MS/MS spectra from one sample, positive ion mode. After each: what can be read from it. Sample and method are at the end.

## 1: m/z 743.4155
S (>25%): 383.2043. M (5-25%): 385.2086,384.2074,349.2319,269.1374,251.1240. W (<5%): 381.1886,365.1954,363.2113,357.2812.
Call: Not annotated. It comes off at 1.5 min.

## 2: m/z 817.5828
S (>25%): 373.2740 [C24H37O3+],356.2664,355.2632 [C24H35O2+]. M (5-25%): 374.2773. W (<5%): 357.2703,337.2526 [C24H33O+].
Call: Ion formula C48H81O10+; adduct and structure open. Class: Steroids and steroid derivatives. (p = 1.00). It comes off at 0.9 min.

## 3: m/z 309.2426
S (>25%): 307.2270,291.2321,263.2377 [C18H31O+ (loss of CH2O2)],193.1584 [C13H21O+],165.1262 [C11H17O+],153.1281,151.1112,149.1313,147.1154. M (5-25%): 292.2336,188.9637,177.1266 [C12H17O+],175.1465,173.1302,170.9562,161.1312,159.1172 [C12H15+],145.1014.
Call: C19H33O3+; most likely C19H32O3 as [M+H]+. No structure assigned. (p = 0.95). It comes off at 2.5 min.

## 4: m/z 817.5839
S (>25%): 373.2737 [C24H37O3+],356.2672,355.2635 [C24H35O2+]. M (5-25%): 374.2768. W (<5%): 357.2687,337.2538,245.1532.
Call: Ion formula C48H81O10+; adduct and structure open. Class: Steroids and steroid derivatives. (p = 1.00). It comes off at 0.4 min.
Structure candidates for C24H40O5 [2M+H]+, most likely first: 30% cholic acid, CC(CCC(=O)O)C1CCC2C3C(O)CC4CC(O)CCC4(C)C3CC(O)C12C; 70% not listed

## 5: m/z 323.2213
S (>25%): 207.1367 [C13H19O2+],165.0904 [C10H13O2+]. M (5-25%): 307.2239,305.2099 [C19H29O3+ (loss of H2O)],277.2153 [C18H29O2+ (loss of CH2O2)],223.0768,208.1429,195.0790,193.1212 [C12H17O2+],179.1437 [C12H19O+],179.1085,177.1267 [C12H17O+],167.0865,166.0974,153.1272,152.0607,151.1108,147.1166.
Call: C19H31O4+; most likely C19H30O4 as [M+H]+. No structure assigned. (p = 0.80). It comes off at 2.2 min.

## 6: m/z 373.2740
S (>25%): 356.2671,355.2632 [C24H35O2+ (loss of H2O)]. M (5-25%): 273.1837 [C18H25O2+],255.2099 [C19H27+],254.2022 [C19H26+•],247.1716,245.1543 [C16H21O2+],239.1807,227.1799 [C17H23+],213.1621,199.1485 [C15H19+],187.1458,173.1327 [C13H17+],171.1170 [C13H15+],159.1163 [C12H15+],157.0997,147.1171,145.1016.
Call: Ion formula C24H37O3+; adduct and structure open. (p = 1.00). It comes off at 0.7 min.

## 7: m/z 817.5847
S (>25%): 373.2746 [C24H37O3+],356.2677,355.2637 [C24H35O2+]. M (5-25%): 374.2775. W (<5%): 391.2864,357.2719,337.2509 [C24H33O+].
Call: Ion formula C48H81O10+; adduct and structure open. Class: Steroids and steroid derivatives. (p = 1.00). It comes off at 0.4 min.
Structure candidates for C24H40O5 [2M+H]+, most likely first: 30% cholic acid, CC(CCC(=O)O)C1CCC2C3C(O)CC4CC(O)CCC4(C)C3CC(O)C12C; 70% not listed

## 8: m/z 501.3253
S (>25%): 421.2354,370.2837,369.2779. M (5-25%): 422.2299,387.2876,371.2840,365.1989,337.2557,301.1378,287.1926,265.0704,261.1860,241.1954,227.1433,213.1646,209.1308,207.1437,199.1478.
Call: No annotation. It comes off at 1.4 min.

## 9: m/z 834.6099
S (>25%): 431.2772 [C26H39O5+],426.3217 [C24H44NO5+],374.2772,373.2737 [C24H37O3+],356.2661,355.2631 [C24H35O2+]. M (5-25%): 427.3263,391.2855,337.2518 [C24H33O+]. W (<5%): 817.5858,375.2791,369.2796 [C25H37O2+],357.2706.
Call: Ion formula C48H84NO10+; adduct and structure open. Class: Steroids and steroid derivatives. (p = 0.97). It comes off at 0.9 min.

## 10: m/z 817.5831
S (>25%): 373.2739 [C24H37O3+],356.2668,355.2631 [C24H35O2+]. M (5-25%): 374.2771. W (<5%): 357.2708,337.2528 [C24H33O+].
Call: Ion formula C48H81O10+; adduct and structure open. Class: Steroids and steroid derivatives. (p = 1.00). It comes off at 0.5 min.
Structure candidates for C24H40O5 [2M+H]+, most likely first: 30% cholic acid, CC(CCC(=O)O)C1CCC2C3C(O)CC4CC(O)CCC4(C)C3CC(O)C12C; 70% not listed

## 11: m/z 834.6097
S (>25%): 431.2778 [C26H39O5+],426.3221 [C24H44NO5+],374.2773,373.2733 [C24H37O3+],356.2664,355.2629 [C24H35O2+]. M (5-25%): 427.3249,391.2839 [C24H39O4+],369.2782 [C25H37O2+]. W (<5%): 817.5875,387.2913,375.2805,357.2695,337.2485.
Call: Ion formula C48H84NO10+; adduct and structure open. Class: Steroids and steroid derivatives. (p = 0.97). It comes off at 0.5 min.

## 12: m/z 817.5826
S (>25%): 373.2737 [C24H37O3+],356.2667,355.2628 [C24H35O2+]. M (5-25%): 374.2775. W (<5%): 357.2707,337.2523 [C24H33O+].
Call: Ion formula C48H81O10+; adduct and structure open. Class: Steroids and steroid derivatives. (p = 1.00). It comes off at 0.6 min.
Structure candidates for C24H40O5 [2M+H]+, most likely first: 30% cholic acid, CC(CCC(=O)O)C1CCC2C3C(O)CC4CC(O)CCC4(C)C3CC(O)C12C; 70% not listed

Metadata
Mass spectrometer: maXis
Sample: material: synthetic acyl ester mixture with fatty acid C19:2; method: LC-MS/MS, maXis Q-ToF, positive mode; run type: standard
Dataset: Synthetic mixtures of acyl esters
